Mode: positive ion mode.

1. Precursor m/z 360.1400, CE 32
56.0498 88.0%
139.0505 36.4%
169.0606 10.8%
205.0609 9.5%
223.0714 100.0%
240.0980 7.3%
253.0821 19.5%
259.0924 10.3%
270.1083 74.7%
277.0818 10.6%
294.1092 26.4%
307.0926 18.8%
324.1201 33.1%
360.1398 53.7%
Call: Composition C14H22N3O8+; not identified further. Confidence 0.99. tR 91 s.
Annotated peaks: 360.1398 = precursor; 324.1201 = C14H18N3O6+ (loss of 2 H2O); 307.0926 = C14H15N2O6+ (loss of 2 H2O + NH3); 294.1092 = C13H16N3O5+ (loss of CH6O3); 277.0818 = C13H13N2O5+ (loss of CH9NO3); 270.1083 = C11H16N3O5+ (loss of C3H6O3); 259.0924 = C10H15N2O6+ (loss of C4H7NO2); 253.0821 = C11H13N2O5+ (loss of C3H9NO3); 240.0980 = C10H14N3O4+ (loss of C4H8O4); 223.0714 = C10H11N2O4+ (loss of C4H11NO4); 169.0606 = C7H9N2O3+ (loss of C7H13NO5); 139.0505 = C6H7N2O2+; 56.0498 = C3H6N+

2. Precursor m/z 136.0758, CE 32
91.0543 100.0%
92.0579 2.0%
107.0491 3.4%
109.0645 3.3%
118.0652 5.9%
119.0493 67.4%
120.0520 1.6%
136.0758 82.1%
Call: Composition C8H10NO+; not identified further. Possibly formed in the source. Confidence 1.00. tR 93 s.
Annotated peaks: 136.0758 = precursor; 119.0493 = C8H7O+ (loss of NH3); 118.0652 = C8H8N+ (loss of H2O); 91.0543 = C7H7+ (loss of CH3NO)

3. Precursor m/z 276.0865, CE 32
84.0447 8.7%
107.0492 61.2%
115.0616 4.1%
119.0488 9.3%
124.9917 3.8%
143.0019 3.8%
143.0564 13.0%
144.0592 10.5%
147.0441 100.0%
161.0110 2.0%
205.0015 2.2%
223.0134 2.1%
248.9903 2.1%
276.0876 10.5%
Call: Composition C14H14NO5+; not identified further. Confidence 0.98. tR 91 s.
Candidates for C14H15NO6 [M+H-H2O]+, with the chance of each: O=C(O)CCC(NC(=O)C=Cc1ccc(O)cc1)C(=O)O: 11%; O=C(O)C1CCC(=O)N1C(Cc1ccc(O)cc1)C(=O)O (in silico): 3%; other: 86%
Annotated peaks: 276.0876 = precursor; 147.0441 = C9H7O2+ (loss of C5H7NO3); 119.0488 = C8H7O+ (loss of C6H7NO4); 107.0492 = C7H7O+ (loss of C7H7NO4); 84.0447 = C4H6NO+ (loss of C10H8O4)

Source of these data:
Sample origin: Homo sapiens
MS platform: Thermo Q Exactive HF-X Orbitrap
Preparation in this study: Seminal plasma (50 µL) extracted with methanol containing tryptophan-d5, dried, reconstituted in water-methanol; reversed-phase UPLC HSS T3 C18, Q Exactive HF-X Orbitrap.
Sample metadata: birth outcome: Live birth; clinical group: normal semen quality; material: seminal plasma; seminal quality: NSQ
Project: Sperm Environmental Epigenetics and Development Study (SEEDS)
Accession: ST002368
